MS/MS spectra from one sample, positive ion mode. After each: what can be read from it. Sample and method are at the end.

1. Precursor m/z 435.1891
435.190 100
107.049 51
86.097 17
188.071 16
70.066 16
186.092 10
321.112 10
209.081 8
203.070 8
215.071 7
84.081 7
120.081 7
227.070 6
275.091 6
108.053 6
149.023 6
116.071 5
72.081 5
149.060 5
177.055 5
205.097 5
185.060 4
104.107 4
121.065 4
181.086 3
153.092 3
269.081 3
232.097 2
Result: Ion C23H28N2NaO5+, likely [M+Na]+ of C23H28N2O5; structure open. Likely class: Cinnamic acids and derivatives. Another ion of the same compound would help confirm this. Retention 3.0 min.
Peaks: 70.066 C4H8N+; 72.081 C4H10N+; 84.081 C5H10N+; 86.097 C5H12N+; 104.107 C5H14NO+; 107.049 C7H7O+; 116.071 C5H10NO2+; 121.065 C8H9O+; 149.023 C8H5O3+; 149.060 C9H9O2+; 153.092 C9H13O2+; 177.055 C10H9O3+; 181.086 C10H13O3+; 185.060 C12H9O2+; 186.092 C12H12NO+; 188.071 C11H10NO2+; 203.070 C12H11O3+; 205.097 C11H13N2O2+; 209.081 C11H13O4+; 215.071 C13H11O3+; 227.070 C14H11O3+; 269.081 C16H13O4+; 435.190 C23H28N2NaO5+ (precursor)

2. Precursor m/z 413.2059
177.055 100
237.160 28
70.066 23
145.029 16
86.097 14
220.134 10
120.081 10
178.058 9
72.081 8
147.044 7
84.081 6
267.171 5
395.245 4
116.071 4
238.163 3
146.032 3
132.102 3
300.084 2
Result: Ion C23H29N2O5+, likely [M+H]+ of C23H28N2O5; structure open. Retention 3.0 min.
Peaks: 70.066 C4H8N+; 72.081 C4H10N+; 84.081 C5H10N+; 86.097 C5H12N+; 145.029 C9H5O2+; 147.044 C9H7O2+; 177.055 C10H9O3+; 220.134 C13H18NO2+; 237.160 C13H21N2O2+; 267.171 C14H23N2O3+
Candidates for C23H28N2O5 [M+H]+, with the chance of each: COc1cc(C=CC(=O)NCCCCNC(=O)CCc2ccc(O)cc2)ccc1O (in silico) 0.16; not listed 0.84

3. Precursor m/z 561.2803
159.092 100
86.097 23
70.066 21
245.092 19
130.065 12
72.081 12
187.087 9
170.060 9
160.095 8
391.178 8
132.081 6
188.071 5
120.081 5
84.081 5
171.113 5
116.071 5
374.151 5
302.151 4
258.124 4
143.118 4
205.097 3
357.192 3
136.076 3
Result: Ion C30H37N6O5+, likely [M+H]+ of C30H36N6O5; structure open. Retention 3.1 min.
Peaks: 70.066 C4H8N+; 72.081 C4H10N+; 84.081 C5H10N+; 86.097 C5H12N+; 116.071 C5H10NO2+; 130.065 C9H8N+; 132.081 C9H10N+; 143.118 C7H15N2O+; 159.092 C10H11N2+; 170.060 C11H8NO+; 171.113 C8H15N2O2+; 187.087 C11H11N2O+; 188.071 C11H10NO2+; 245.092 C13H13N2O3+; 258.124 C14H16N3O2+; 302.151 C16H20N3O3+; 374.151 C22H20N3O3+; 391.178 C22H23N4O3+

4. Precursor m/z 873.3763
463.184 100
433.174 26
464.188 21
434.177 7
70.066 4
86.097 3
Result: No annotation. Retention 3.2 min.

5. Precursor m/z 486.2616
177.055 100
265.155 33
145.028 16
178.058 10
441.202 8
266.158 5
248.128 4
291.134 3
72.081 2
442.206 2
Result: Unknown. Retention 3.2 min.

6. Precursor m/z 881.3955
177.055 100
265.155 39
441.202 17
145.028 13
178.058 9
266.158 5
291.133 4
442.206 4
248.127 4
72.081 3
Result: Composition C48H57N4O12+; not identified further. Retention 3.2 min.
Peaks: 145.028 C9H5O2+; 177.055 C10H9O3+; 265.155 C14H21N2O3+; 291.133 C15H19N2O4+; 441.202 C24H29N2O6+
Candidates for C24H28N2O6 [2M+H]+, with the chance of each: Diferuloyl putrescine, COc1cc(C=CC(=O)NCCCCNC(=O)C=Cc2ccc(O)c(OC)c2)ccc1O 0.30; not listed 0.70

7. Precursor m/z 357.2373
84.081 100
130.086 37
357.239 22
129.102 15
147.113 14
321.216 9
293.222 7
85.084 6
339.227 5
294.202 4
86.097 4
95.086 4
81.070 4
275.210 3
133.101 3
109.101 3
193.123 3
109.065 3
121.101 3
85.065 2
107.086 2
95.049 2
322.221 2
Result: Level 3: related to FA 11:1 amide of lysine, with +CO2 (+43.9898 Da). Likely C18H32N2O5, observed as [M+H]+. Reads as a carboxyl group added. The link is tentative. Retention 3.4 min.
Peaks: 81.070 C6H9+; 84.081 C5H10N+; 85.065 C5H9O+; 95.086 C7H11+; 107.086 C8H11+; 121.101 C9H13+; 129.102 C6H13N2O+; 130.086 C6H12NO2+; 147.113 C6H15N2O2+; 193.123 C12H17O2+; 357.239 C18H33N2O5+ (precursor)

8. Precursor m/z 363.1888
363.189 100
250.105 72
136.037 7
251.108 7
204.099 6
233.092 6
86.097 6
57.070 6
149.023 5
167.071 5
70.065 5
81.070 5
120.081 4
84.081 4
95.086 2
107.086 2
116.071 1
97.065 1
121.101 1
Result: Ion C17H28N2NaO5+, likely [M+Na]+ of C17H28N2O5; structure open. Likely class: Carboxylic acids and derivatives. Retention 3.5 min.
Peaks: 57.070 C4H9+; 70.065 C4H8N+; 81.070 C6H9+; 84.081 C5H10N+; 86.097 C5H12N+; 136.037 C5H7NNaO2+; 149.023 C8H5O3+; 167.071 C9H11O3+; 204.099 C10H15NNaO2+; 250.105 C11H17NNaO4+; 363.189 C17H28N2NaO5+ (precursor)

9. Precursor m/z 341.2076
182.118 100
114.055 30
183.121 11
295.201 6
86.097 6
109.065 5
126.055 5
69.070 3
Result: Best formula C17H28N2O5 as [M+H]+; not identified further. Retention 3.5 min.
Peaks: 86.097 C5H12N+; 109.065 C7H9O+; 114.055 C5H8NO2+; 126.055 C6H8NO2+; 182.118 C10H16NO2+; 295.201 C16H27N2O3+ (CH2O2 lost)

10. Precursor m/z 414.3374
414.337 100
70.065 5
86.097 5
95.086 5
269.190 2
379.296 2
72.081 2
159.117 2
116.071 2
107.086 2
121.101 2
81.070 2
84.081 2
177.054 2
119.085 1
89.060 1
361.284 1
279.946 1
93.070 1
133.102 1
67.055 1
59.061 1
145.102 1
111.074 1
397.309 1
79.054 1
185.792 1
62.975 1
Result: Ion formula probably C27H44NO2+. Retention 3.6 min.
Peaks: 67.055 C5H7+; 70.065 C4H8N+; 72.081 C4H10N+; 79.054 C6H7+; 81.070 C6H9+; 84.081 C5H10N+; 86.097 C5H12N+; 93.070 C7H9+; 95.086 C7H11+; 107.086 C8H11+; 116.071 C5H10NO2+; 119.085 C9H11+; 121.101 C9H13+; 133.102 C10H13+; 145.102 C11H13+; 159.117 C12H15+; 269.190 C19H25O+; 397.309 C27H41O2+ (NH3 lost); 414.337 C27H44NO2+ (precursor)
Candidates for C27H43NO2 [M+H]+, with the chance of each: Solasodine, CC1CCC2(NC1)OC1CC3C4CC=C5CC(O)CCC5(C)C4CCC3(C)C1C2C 0.10; CC1CCC2(NC1)OC1CC3C4CC=C5CC(O)CCC5(C)C4CCC3C1(C)C2C 0.06; CC1=C2CC3C(CCC4CC(=O)CCC43C)C2CCC(C)C2NCC(C)CC2OC1 0.04; not listed 0.80

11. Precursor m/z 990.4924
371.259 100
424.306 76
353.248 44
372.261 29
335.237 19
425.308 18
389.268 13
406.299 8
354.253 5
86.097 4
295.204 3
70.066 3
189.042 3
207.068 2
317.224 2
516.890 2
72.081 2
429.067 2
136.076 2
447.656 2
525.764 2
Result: Composition C48H80NO16S2+; not identified further. Likely class: Steroids and steroid derivatives. Another ion of the same compound would help confirm this. Retention 3.7 min.
Peaks: 335.237 C24H31O+; 353.248 C24H33O2+; 371.259 C24H35O3+; 389.268 C24H37O4+; 406.299 C21H44NO4S+

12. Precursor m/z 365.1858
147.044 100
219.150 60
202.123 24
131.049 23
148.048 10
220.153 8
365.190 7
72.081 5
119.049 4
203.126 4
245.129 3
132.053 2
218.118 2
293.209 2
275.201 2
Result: Ion C22H25N2O3+, likely [M+H]+ of C22H24N2O3; structure open. Retention 3.7 min.
Peaks: 72.081 C4H10N+; 119.049 C8H7O+; 131.049 C9H7O+; 147.044 C9H7O2+; 202.123 C13H16NO+; 219.150 C13H19N2O+; 365.190 C22H25N2O3+ (precursor)
Candidates for C22H24N2O3 [M+H]+, with the chance of each: O=C(C=Cc1ccccc1)NCCCCNC(=O)C=Cc1ccc(O)cc1 (in silico) 0.20; not listed 0.80

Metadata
Sample origin: Mus musculus
Instrument: Q Exactive
Study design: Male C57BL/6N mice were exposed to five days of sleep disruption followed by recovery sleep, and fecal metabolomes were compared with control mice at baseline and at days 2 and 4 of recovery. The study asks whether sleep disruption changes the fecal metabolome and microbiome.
Method: C18 UHPLC, Q Exactive, positive mode
Material: feces
Strain: C57BL/6N
Dataset: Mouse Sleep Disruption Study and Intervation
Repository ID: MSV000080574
